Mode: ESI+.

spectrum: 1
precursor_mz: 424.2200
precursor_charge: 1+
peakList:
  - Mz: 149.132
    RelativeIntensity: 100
    assignment: "C11H17+"
  - Mz: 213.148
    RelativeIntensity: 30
    assignment: "C12H21O3+"
  - Mz: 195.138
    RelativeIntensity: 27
    assignment: "C12H19O2+"
  - Mz: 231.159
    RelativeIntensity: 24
    assignment: "C12H23O4+"
  - Mz: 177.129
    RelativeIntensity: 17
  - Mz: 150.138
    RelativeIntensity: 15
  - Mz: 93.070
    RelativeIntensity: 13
    assignment: "C7H9+"
  - Mz: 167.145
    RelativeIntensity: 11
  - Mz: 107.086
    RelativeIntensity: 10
    assignment: "C8H11+"
  - Mz: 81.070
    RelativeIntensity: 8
    assignment: "C6H9+"
Assignment: C18H34NO10+; most likely C18H30O10 as [M+NH4]+. No structure assigned. Confidence 0.98. RT = 163 s

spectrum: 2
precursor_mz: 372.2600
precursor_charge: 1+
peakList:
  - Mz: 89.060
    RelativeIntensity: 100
    assignment: "C4H9O2+"
  - Mz: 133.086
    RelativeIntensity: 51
    assignment: "C6H13O3+"
  - Mz: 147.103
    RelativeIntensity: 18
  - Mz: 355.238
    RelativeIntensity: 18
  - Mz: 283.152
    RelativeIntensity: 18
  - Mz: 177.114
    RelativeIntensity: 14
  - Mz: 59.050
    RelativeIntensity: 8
    assignment: "C3H7O+"
  - Mz: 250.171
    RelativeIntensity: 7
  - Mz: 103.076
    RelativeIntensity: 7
    assignment: "C5H11O2+"
  - Mz: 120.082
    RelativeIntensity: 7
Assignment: C16H38NO8+; most likely C16H34O8 as [M+NH4]+. No structure assigned. Class: Organooxygen compounds. Confidence 0.97. RT = 137 s.
Chance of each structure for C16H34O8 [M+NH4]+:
- COCCOCCOCCOCCOCCOCCOCCOC 8%
- CC(O)COC(C)COCCOCCOCCOCCOCCO (in silico) 6%
- OCCCOCCOCCOCCOCCOCCOCCCO 4%
- none of these 82%

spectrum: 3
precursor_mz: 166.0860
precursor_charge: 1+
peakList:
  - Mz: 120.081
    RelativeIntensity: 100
    assignment: "C8H10N+"
  - Mz: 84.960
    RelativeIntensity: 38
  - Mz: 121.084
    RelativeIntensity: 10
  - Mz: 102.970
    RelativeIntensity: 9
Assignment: C9H12NO2+; most likely C9H11NO2 as [M+H]+. No structure assigned. Confidence 0.98. RT = 46 s.
Chance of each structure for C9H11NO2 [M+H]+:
- Phenylalanine, NC(Cc1ccccc1)C(=O)O 42%
- none of these 58%

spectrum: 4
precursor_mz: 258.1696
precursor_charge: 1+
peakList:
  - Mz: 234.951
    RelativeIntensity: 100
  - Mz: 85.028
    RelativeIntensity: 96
    assignment: "C4H5O2+"
  - Mz: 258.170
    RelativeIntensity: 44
    assignment: "precursor"
  - Mz: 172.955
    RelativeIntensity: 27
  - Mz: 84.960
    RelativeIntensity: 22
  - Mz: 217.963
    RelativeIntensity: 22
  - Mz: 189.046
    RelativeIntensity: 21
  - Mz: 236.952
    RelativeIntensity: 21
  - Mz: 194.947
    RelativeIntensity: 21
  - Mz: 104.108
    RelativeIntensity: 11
    assignment: "C5H14NO+"
Assignment: [M+H]+ of CAR 6:1, C13H23NO4 (rule-based lipid annotation). RT = 100 s

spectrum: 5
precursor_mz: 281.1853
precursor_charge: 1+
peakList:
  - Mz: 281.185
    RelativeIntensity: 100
    assignment: "precursor"
  - Mz: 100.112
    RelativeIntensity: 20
    assignment: "C6H14N+"
  - Mz: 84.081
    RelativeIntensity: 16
    assignment: "C5H10N+"
  - Mz: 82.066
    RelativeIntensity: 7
    assignment: "C5H8N+"
  - Mz: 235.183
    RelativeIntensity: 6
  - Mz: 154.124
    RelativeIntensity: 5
    assignment: "C9H16NO+"
  - Mz: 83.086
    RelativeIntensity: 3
    assignment: "C6H11+"
  - Mz: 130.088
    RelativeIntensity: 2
    assignment: "C6H12NO2+"
  - Mz: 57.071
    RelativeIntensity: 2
    assignment: "C4H9+"
  - Mz: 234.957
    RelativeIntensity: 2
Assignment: Tentative composition C15H25N2O3+. Confidence 0.67. RT = 169 s.
Chance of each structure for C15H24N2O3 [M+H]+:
- 2-amino-3-[4-[2-(diethylamino)ethoxy]phenyl]propanoic acid, CCN(CC)CCOc1ccc(CC(N)C(=O)O)cc1 20%
- NCCCCCCNC(Cc1ccc(O)cc1)C(=O)O (in silico) 5%
- none of these 75%

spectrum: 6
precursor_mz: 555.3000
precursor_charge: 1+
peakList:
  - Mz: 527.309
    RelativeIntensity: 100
    assignment: "C26H39N8O4+"
  - Mz: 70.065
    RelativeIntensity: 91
    assignment: "C4H8N+"
  - Mz: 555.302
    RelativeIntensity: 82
    assignment: "precursor"
  - Mz: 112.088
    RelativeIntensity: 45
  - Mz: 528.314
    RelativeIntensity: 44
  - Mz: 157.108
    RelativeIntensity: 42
    assignment: "C6H13N4O+"
  - Mz: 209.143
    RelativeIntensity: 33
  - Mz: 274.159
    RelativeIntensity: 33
    assignment: "C20H20N+"
  - Mz: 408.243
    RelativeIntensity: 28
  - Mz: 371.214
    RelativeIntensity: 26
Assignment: C27H39N8O5+; most likely C27H38N8O5 as [M+H]+. No structure assigned. Confidence 0.97. RT = 129 s.
Chance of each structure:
- NC(N)=NCCCC(N)C(=O)N1CCCC1C(=O)N1CCCC1C(=O)NCC(=O)NC(Cc1ccccc1)C(=O)O as [M+H-H2O]+ 6%
- N=C(N)NCCCC1NC(=O)C2CCCN2C(=O)C(Cc2ccccc2)NC(=O)CNC(=O)C2CCCN2C1=O as [M+H]+ (in silico) 6%
- N=C(N)NCCCC(N)C(=O)N1CCCC1C(=O)N1CCCC1C(=O)NC(Cc1c[nH]c2ccccc12)C(=O)O as [M+H]+ (in silico) 3%
- none of these 85%

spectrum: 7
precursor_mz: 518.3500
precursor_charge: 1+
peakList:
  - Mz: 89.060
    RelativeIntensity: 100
    assignment: "C4H9O2+"
  - Mz: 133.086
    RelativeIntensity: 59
    assignment: "C6H13O3+"
  - Mz: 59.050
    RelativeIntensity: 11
    assignment: "C3H7O+"
  - Mz: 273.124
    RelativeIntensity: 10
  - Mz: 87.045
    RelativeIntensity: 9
    assignment: "C4H7O2+"
  - Mz: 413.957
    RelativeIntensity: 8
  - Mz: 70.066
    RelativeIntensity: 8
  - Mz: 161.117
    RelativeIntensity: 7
    assignment: "C8H17O3+"
Assignment: C23H52NO11+; most likely C23H48O11 as [M+NH4]+. No structure assigned. Confidence 0.94. RT = 170 s

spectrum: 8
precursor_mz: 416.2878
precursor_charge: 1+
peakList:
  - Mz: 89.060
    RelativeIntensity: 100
    assignment: "C4H9O2+"
  - Mz: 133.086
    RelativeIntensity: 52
    assignment: "C6H13O3+"
  - Mz: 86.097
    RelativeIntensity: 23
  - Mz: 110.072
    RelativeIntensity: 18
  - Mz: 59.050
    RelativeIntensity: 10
    assignment: "C3H7O+"
  - Mz: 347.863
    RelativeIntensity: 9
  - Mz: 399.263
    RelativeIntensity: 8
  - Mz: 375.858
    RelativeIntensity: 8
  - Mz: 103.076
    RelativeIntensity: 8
    assignment: "C5H11O2+"
  - Mz: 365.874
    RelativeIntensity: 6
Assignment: Composition C18H42NO9+; not identified further. Class: Organooxygen compounds. Confidence 1.00. RT = 145 s

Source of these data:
Organism: Homo sapiens
Instrument: Q Exactive
Preparation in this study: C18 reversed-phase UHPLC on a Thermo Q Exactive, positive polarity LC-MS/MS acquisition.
Material: blood plasma
Method: C18 RP-UHPLC, positive mode, Q Exactive
Project: ONR HumanStudy
Tags: Sleep
